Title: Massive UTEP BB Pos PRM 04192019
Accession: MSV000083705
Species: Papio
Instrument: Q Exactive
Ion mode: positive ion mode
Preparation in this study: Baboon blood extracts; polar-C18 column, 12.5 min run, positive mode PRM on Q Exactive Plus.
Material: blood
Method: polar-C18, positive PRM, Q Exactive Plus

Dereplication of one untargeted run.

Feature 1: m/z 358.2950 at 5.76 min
60.082 9 C3H10N+
85.029 100 C4H5O2+
299.222 7 C17H31O4+ (loss of C3H9N)
358.295 47 C20H40NO4+ (precursor)
Call: Lipid: CAR 13:0 (C20H39NO4, [M+H]+).

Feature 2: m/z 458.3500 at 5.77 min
57.071 6 C4H9+
59.050 13 C3H7O+
60.082 18 C3H10N+
69.071 5 C5H9+
81.070 8 C6H9+
85.029 100 C4H5O2+
86.097 19 C5H12N+
89.060 5
95.086 6 C7H11+
125.000 9
184.074 37
315.253 5 C18H35O4+
458.347 74 C25H48NO6+ (precursor)
Call: Lipid: CAR 18:1;O2 (C25H47NO6, [M+H]+). The places of the oxygens and of any double bond are not determined.

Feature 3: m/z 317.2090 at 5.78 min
55.019 11 C3H3O+
55.055 49 C4H7+
57.071 33 C4H9+
67.055 50 C5H7+
69.071 89 C5H9+
71.050 11 C4H7O+
79.055 33 C6H7+
81.071 57 C6H9+
83.050 12 C5H7O+
83.086 31 C6H11+
86.097 11
91.055 39 C7H7+
93.070 34 C7H9+
95.086 35 C7H11+
97.102 28 C7H13+
105.070 48 C8H9+
107.049 14 C7H7O+
109.101 27 C8H13+
117.070 13 C9H9+
119.086 21 C9H11+
123.117 10 C9H15+
129.070 25 C10H9+
131.086 39 C10H11+
133.065 22 C9H9O+
133.101 23 C10H13+
143.085 27 C11H11+
145.064 13 C10H9O+
145.101 12 C11H13+
147.080 13 C10H11O+
155.085 10 C12H11+
159.080 27 C11H11O+
169.101 23 C13H13+
173.096 11 C12H13O+
219.102 12 C13H15O3+ (loss of C7H14)
299.201 55 C20H27O2+ (loss of H2O)
317.213 100 C20H29O3+ (precursor)
Call: Formula only (level 4): ion C20H29O3+; adduct uncertain.

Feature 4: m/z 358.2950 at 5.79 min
57.071 5 C4H9+
60.082 10 C3H10N+
67.055 8 C5H7+
81.070 11 C6H9+
85.029 100 C4H5O2+
95.086 9 C7H11+
184.073 6
280.235 6
299.222 5 C17H31O4+ (loss of C3H9N)
342.196 20
343.202 5
358.294 52 C20H40NO4+ (precursor)
Call: Fragments are those of a acylcarnitine. Mass fits CAR 13:0, C20H39NO4, as [M+H]+.

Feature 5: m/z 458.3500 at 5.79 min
57.071 6 C4H9+
59.050 16 C3H7O+
60.081 14 C3H10N+
67.055 6 C5H7+
81.070 5 C6H9+
85.029 49 C4H5O2+
86.097 38 C5H12N+
89.060 12
91.054 13 C7H7+
95.061 6
104.107 10 C5H14NO+
117.057 6
125.000 25
184.074 100
185.077 10
328.123 9
458.347 32 C25H48NO6+ (precursor)
Call: CAR 18:1;O2, C25H47NO6, [M+H]+; acylcarnitine by its class-specific fragments.
